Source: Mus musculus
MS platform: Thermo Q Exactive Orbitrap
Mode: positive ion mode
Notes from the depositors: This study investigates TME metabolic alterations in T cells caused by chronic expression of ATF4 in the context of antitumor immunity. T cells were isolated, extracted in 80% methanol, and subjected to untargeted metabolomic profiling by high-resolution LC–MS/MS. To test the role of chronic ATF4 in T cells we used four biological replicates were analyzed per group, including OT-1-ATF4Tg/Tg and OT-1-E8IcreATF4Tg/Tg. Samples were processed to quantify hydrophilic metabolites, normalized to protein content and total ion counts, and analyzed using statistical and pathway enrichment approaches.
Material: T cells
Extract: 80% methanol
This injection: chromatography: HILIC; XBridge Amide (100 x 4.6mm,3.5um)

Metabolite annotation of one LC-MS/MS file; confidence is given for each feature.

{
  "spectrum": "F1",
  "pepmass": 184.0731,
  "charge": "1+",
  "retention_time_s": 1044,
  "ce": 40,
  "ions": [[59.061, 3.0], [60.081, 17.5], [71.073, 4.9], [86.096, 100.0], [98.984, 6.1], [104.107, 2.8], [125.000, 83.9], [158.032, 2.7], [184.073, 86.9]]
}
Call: Composition C5H15NO4P+; not identified further. (p = 1.00).
Assigned peaks: 60.081 C3H10N+ | 86.096 C5H12N+ | 98.984 H4O4P+ | 125.000 C2H6O4P+ | 184.073 precursor

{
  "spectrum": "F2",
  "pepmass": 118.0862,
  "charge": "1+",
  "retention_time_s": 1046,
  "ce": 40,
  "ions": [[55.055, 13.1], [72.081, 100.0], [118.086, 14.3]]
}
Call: Composition C5H12NO2+; not identified further. Likely class: Carboxylic acids and derivatives. (p = 1.00).
Assigned peaks: 55.055 C4H7+ | 72.081 C4H10N+ | 118.086 precursor

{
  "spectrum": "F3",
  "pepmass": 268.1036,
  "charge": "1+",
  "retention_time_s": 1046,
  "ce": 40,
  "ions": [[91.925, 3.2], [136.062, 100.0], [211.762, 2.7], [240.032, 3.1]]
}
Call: Composition C10H14N5O4+; not identified further. (p = 0.95).
Possible structures for C10H13N5O4 [M+H]+ (probability): Adenosine, Nc1ncnc2c1ncn2C1OC(CO)C(O)C1O, p=30% | 2-(hydroxymethyl)-5-(2-imino-1H-purin-9-yl)oxolane-3,4-diol, N=c1nc2c(c[nH]1)ncn2C1OC(CO)C(O)C1O, p=6% | none of these, p=64%
Assigned peaks: 136.062 C5H6N5+

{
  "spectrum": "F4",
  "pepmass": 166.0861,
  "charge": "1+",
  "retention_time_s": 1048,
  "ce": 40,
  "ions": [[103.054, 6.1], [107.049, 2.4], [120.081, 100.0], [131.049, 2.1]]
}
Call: C9H11NO2, seen as [M+H]+; assigned to Phenylalanine, NC(Cc1ccccc1)C(=O)O. Likely class: Carboxylic acids and derivatives. (p = 0.95).
Possible structures for C9H11NO2 [M+H]+ (probability): Phenylalanine, NC(Cc1ccccc1)C(=O)O, p=95% | none of these, p=5%
Assigned peaks: 103.054 C8H7+ | 120.081 C8H10N+ phenylalanine immonium

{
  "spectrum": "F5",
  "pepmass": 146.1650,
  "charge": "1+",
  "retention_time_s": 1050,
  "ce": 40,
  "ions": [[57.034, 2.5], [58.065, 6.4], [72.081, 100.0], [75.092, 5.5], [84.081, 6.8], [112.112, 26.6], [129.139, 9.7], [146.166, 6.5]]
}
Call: C7H19N3, seen as [M+H]+. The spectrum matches spermidine, N(CCCN)CCCCN (MSI level 2).
Assigned peaks: 58.065 C3H8N+ | 72.081 C4H10N+ (*CCCCN) | 75.092 C3H11N2+ | 129.139 C7H17N2+ | 146.166 precursor

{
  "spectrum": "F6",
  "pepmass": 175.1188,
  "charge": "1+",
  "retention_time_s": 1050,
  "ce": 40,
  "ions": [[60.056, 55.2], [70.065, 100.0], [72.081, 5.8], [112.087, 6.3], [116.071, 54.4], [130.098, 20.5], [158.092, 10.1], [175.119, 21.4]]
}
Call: Level 2: Arginine | C6H14N4O2 | [M+H]+ | N=C(N)NCCCC(N)C(=O)O Stereochemistry is not determined.
Assigned peaks: 70.065 C4H8N+ | 72.081 C4H10N+ | 112.087 C5H10N3+ | 116.071 C5H10NO2+ (*CCCC(N)C(=O)O) | 130.098 C5H12N3O+ | 158.092 C6H12N3O2+ | 175.119 precursor

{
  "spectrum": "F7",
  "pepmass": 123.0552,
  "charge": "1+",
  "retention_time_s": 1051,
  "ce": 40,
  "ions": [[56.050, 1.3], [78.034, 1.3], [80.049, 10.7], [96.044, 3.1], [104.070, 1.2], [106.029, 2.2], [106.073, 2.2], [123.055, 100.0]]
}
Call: C6H6N2O, seen as [M+H]+; assigned to Nicotinamide, NC(=O)c1cccnc1. Likely class: Pyridines and derivatives. (p = 0.93).
Possible structures for C6H6N2O [M+H]+ (probability): Nicotinamide, NC(=O)c1cccnc1, p=93% | none of these, p=7%
Assigned peaks: 56.050 C3H6N+ | 78.034 C5H4N+ | 80.049 C5H6N+ | 96.044 C5H6NO+ | 106.029 C6H4NO+ | 123.055 precursor

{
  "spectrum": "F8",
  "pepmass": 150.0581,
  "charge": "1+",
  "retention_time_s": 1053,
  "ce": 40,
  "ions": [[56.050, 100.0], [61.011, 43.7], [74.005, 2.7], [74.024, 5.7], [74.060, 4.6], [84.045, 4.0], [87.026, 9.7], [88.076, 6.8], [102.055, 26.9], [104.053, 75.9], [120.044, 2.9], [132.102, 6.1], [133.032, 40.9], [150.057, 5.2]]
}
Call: Level 2: Methionine | C5H11NO2S | [M+H]+ | CSCCC(N)C(=O)O No standard was run, so an isomer is possible. Belongs to Organic acids and derivatives / Carboxylic acids and derivatives.
Assigned peaks: 56.050 C3H6N+ | 61.011 C2H5S+ | 74.024 C2H4NO2+ | 74.060 C3H8NO+ | 84.045 C4H6NO+ | 87.026 C4H7S+ | 102.055 C4H8NO2+ | 104.053 C4H10NS+ | 133.032 C5H9O2S+ | 150.057 precursor

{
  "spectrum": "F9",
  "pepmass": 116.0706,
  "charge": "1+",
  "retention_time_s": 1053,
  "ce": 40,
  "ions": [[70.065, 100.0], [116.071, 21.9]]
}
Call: Composition C5H10NO2+; not identified further. Likely class: Carboxylic acids and derivatives. May be an in-source fragment. (p = 1.00).
Assigned peaks: 70.065 C4H8N+ | 116.071 precursor

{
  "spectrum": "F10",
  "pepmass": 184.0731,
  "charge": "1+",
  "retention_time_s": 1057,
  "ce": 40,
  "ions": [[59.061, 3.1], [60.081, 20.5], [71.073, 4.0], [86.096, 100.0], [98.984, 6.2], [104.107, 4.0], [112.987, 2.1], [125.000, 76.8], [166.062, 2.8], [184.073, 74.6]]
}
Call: Composition C5H15NO4P+; not identified further. (p = 1.00).
Assigned peaks: 60.081 C3H10N+ | 86.096 C5H12N+ | 98.984 H4O4P+ | 104.107 C5H14NO+ | 125.000 C2H6O4P+ | 184.073 precursor

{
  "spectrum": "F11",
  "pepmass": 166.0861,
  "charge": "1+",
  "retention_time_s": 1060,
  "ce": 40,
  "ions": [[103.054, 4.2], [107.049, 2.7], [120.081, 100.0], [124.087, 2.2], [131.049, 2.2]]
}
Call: Neutral formula C9H11NO2 ([M+H]+); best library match Phenylalanine, SMILES O=C(O)C(N)Cc1ccccc1. Belongs to Organic acids and derivatives / Carboxylic acids and derivatives.
Assigned peaks: 103.054 C8H7+ | 107.049 C7H7O+ | 120.081 C8H10N+ | 131.049 C9H7O+

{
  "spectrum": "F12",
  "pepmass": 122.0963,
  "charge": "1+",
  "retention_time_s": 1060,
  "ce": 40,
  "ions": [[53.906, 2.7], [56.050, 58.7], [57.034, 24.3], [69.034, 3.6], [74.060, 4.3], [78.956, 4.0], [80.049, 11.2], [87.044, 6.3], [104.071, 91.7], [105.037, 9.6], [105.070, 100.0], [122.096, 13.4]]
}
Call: Composition C8H12N+; not identified further. Likely class: Benzene and substituted derivatives. (p = 0.99).
Possible structures for C8H11N [M+H]+ (probability): Phenethylamine, NCCc1ccccc1, p=27% | none of these, p=73%
Assigned peaks: 56.050 C3H6N+ | 80.049 C5H6N+ | 105.070 C8H9+ | 122.096 precursor
